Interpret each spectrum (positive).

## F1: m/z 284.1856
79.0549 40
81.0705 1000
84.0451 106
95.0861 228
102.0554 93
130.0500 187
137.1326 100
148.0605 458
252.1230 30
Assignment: [M]+, C15H26NO4, CC(C)=CCCC(C)=CC[NH2+]C(CCC(=O)O)C(=O)O, N-geranyl-L-glutamic acid [level 2]. RT 423 s.
Annotated peaks: 79.0549 C6H7+ | 81.0705 C6H9+ | 84.0451 C4H6NO+ | 95.0861 C7H11+ loss of C8H15NO4 | 102.0554 C4H8NO2+ loss of C11H18O2 | 130.0500 C5H8NO3+ loss of C10H18O | 137.1326 C10H17+ (piece *CC=C(C)CCC=C(C)C) | 148.0605 C5H10NO4+ loss of C10H16

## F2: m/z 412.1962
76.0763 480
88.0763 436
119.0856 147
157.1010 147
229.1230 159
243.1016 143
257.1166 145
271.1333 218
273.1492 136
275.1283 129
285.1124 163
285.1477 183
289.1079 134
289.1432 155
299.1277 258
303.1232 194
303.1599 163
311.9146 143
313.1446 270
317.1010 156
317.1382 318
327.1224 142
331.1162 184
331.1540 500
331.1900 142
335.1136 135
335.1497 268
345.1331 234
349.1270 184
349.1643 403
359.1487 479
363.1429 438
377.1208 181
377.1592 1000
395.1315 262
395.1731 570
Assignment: Composition C20H30NO8+; not identified further. RT 439 s.
Annotated peaks: 119.0856 C9H11+ | 157.1010 C12H13+ | 229.1230 C15H17O2+ loss of C5H13NO6 | 271.1333 C17H19O3+ loss of C3H11NO5 | 273.1492 C17H21O3+ loss of C3H9NO5 | 275.1283 C16H19O4+ loss of C4H11NO4 | 285.1124 C17H17O4+ loss of C3H13NO4 | 289.1432 C17H21O4+ loss of C3H9NO4 | 299.1277 C18H19O4+ loss of C2H11NO4 | 303.1232 C17H19O5+ loss of C3H11NO3 | 303.1599 C18H23O4+ loss of C2H7NO4 | 313.1446 C19H21O4+ loss of CH9NO4 | 317.1382 C18H21O5+ loss of C2H9NO3 | 327.1224 C19H19O5+ loss of CH11NO3 | 331.1540 C19H23O5+ loss of CH7NO3 | 335.1136 C17H19O7+ loss of C3H11NO | 335.1497 C18H23O6+ loss of C2H7NO2 | 345.1331 C19H21O6+ loss of CH9NO2 | 349.1643 C19H25O6+ loss of CH5NO2 | 359.1487 C20H23O6+ loss of 2 H2O + NH3 | 377.1592 C20H25O7+ loss of H2O + NH3 | 395.1731 C20H27O8+ loss of NH3

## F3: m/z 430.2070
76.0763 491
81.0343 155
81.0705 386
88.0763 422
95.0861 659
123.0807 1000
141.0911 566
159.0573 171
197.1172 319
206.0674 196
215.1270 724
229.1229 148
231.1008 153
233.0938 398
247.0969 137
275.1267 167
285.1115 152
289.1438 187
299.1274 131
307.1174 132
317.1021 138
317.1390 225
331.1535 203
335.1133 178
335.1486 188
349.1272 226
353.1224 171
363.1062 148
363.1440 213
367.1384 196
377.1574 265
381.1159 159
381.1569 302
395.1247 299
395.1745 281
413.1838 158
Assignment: Composition C20H32NO9+; not identified further. RT 444 s.
Annotated peaks: 81.0343 C5H5O+ | 81.0705 C6H9+ | 95.0861 C7H11+ | 123.0807 C8H11O+ | 141.0911 C8H13O2+ | 197.1172 C11H17O3+ | 206.0674 C7H12NO6+ | 229.1229 C15H17O2+ | 289.1438 C17H21O4+ loss of C3H11NO5 | 317.1021 C17H17O6+ loss of C3H15NO3 | 317.1390 C18H21O5+ loss of C2H11NO4 | 335.1133 C17H19O7+ loss of C3H13NO2 | 335.1486 C18H23O6+ loss of C2H9NO3 | 363.1440 C19H23O7+ loss of CH9NO2 | 367.1384 C18H23O8+ loss of C2H9NO | 381.1569 C19H25O8+ loss of CH7NO | 413.1838 C20H29O9+ loss of NH3

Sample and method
Source given for the study: environmental samples
Mass spectrometer: Q Exactive
Preparation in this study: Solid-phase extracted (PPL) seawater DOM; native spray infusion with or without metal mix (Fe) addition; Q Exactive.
Run details: material: surface seawater DOM (PPL extract); method: native electrospray, Q Exactive; treatment: no metal added; setting: California Current Ecosystem surface seawater
Data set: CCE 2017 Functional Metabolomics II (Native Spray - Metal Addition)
Tags: DOM, Native ESI, Functional Metabolomics
